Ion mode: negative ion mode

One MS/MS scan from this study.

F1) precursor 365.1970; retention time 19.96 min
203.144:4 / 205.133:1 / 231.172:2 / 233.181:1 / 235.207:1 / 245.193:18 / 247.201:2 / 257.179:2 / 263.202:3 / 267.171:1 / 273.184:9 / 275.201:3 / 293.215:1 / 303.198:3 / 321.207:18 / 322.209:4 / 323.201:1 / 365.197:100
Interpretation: [M-H]- of C20H30O6; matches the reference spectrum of C1(C)(CCC2=CC(O)OC2=O)C(C)CCC2(C)C1CC(O)C(O)C21CO1.
Fragment ions: m/z 365.197 C20H29O6- precursor; m/z 321.207 C19H29O4- (CO2 lost); m/z 263.202 C17H27O2-; m/z 203.144 C14H19O-
